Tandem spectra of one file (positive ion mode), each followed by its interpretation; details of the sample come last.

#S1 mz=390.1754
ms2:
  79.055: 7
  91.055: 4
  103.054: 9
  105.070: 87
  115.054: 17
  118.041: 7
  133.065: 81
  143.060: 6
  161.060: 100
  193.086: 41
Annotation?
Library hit: Syringin; C17H24O9; [M+NH4]+; COc1cc(C=CCO)cc(OC)c1OC1OC(CO)C(O)C(O)C1O. Stereochemistry is not determined. Collision energy 27.5.
Annotated peaks: 79.055: C6H7+; 91.055: C7H7+; 103.054: C8H7+; 105.070: C8H9+; 115.054: C9H7+; 133.065: C9H9O+; 161.060: C10H9O2+; 193.086: C11H13O3+ (loss of C6H15NO6)

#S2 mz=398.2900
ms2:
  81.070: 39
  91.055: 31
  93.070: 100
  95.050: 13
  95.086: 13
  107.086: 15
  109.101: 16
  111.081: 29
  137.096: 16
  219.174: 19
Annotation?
C22H40NO5+; most likely C22H36O5 as [M+NH4]+. No structure assigned. (p = 0.92). Collision energy 27.5.
Annotated peaks: 81.070: C6H9+; 91.055: C7H7+; 93.070: C7H9+; 95.050: C6H7O+; 95.086: C7H11+; 107.086: C8H11+; 109.101: C8H13+; 111.081: C7H11O+; 137.096: C9H13O+; 219.174: C15H23O+ (loss of C7H17NO4)

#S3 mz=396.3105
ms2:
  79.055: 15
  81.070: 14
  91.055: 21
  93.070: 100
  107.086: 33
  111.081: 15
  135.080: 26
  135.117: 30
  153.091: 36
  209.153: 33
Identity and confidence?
C23H42NO4+; most likely C23H38O4 as [M+NH4]+. No structure assigned. (p = 0.98). Collision energy 27.5.
Annotated peaks: 79.055: C6H7+; 81.070: C6H9+; 91.055: C7H7+; 93.070: C7H9+; 107.086: C8H11+; 111.081: C7H11O+; 135.080: C9H11O+; 135.117: C10H15+; 153.091: C9H13O2+; 209.153: C13H21O2+ (loss of C10H21NO2)

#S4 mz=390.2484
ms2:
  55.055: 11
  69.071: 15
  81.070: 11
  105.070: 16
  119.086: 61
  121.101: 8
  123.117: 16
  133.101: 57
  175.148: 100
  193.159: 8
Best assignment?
C19H36NO7+; most likely C19H32O7 as [M+NH4]+. No structure assigned. (p = 0.97). Collision energy 27.5.
Annotated peaks: 55.055: C4H7+; 69.071: C5H9+; 81.070: C6H9+; 105.070: C8H9+; 119.086: C9H11+; 121.101: C9H13+; 123.117: C9H15+; 133.101: C10H13+; 175.148: C13H19+; 193.159: C13H21O+ (loss of C6H15NO6)

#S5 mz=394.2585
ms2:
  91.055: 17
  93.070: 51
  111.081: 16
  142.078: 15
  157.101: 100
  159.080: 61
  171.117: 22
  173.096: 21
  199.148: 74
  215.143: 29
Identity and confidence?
C22H36NO5+; most likely C22H32O5 as [M+NH4]+. No structure assigned. (p = 0.99). Collision energy 27.5.
Annotated peaks: 91.055: C7H7+; 93.070: C7H9+; 111.081: C7H11O+; 142.078: C11H10+•; 157.101: C12H13+; 159.080: C11H11O+; 171.117: C13H15+; 173.096: C12H13O+; 199.148: C15H19+ (loss of C7H17NO5); 215.143: C15H19O+ (loss of C7H17NO4)

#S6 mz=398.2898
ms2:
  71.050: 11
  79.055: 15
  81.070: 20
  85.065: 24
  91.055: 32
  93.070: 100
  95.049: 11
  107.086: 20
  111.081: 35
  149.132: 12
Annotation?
C22H40NO5+; most likely C22H36O5 as [M+NH4]+. No structure assigned. (p = 0.92). Collision energy 27.5.
Annotated peaks: 71.050: C4H7O+; 79.055: C6H7+; 81.070: C6H9+; 85.065: C5H9O+; 91.055: C7H7+; 93.070: C7H9+; 95.049: C6H7O+; 107.086: C8H11+; 111.081: C7H11O+; 149.132: C11H17+

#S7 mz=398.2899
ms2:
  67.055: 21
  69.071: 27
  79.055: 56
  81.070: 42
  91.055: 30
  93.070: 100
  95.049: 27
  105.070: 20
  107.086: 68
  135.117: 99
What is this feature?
C22H40NO5+; most likely C22H36O5 as [M+NH4]+. No structure assigned. (p = 0.90). Collision energy 27.5.
Annotated peaks: 67.055: C5H7+; 69.071: C5H9+; 79.055: C6H7+; 81.070: C6H9+; 91.055: C7H7+; 93.070: C7H9+; 95.049: C6H7O+; 105.070: C8H9+; 107.086: C8H11+; 135.117: C10H15+

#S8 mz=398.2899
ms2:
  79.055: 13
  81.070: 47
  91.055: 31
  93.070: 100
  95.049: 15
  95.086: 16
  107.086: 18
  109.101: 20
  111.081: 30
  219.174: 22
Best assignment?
C22H40NO5+; most likely C22H36O5 as [M+NH4]+. No structure assigned. (p = 0.92). Collision energy 27.5.
Annotated peaks: 79.055: C6H7+; 81.070: C6H9+; 91.055: C7H7+; 93.070: C7H9+; 95.049: C6H7O+; 95.086: C7H11+; 107.086: C8H11+; 109.101: C8H13+; 111.081: C7H11O+; 219.174: C15H23O+ (loss of C7H17NO4)

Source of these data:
Source given for the study: Illicium henryi
Instrument: Q Exactive
Data set: Reference metabolome of Illicium henryi, several tissues, redundant spectra removed
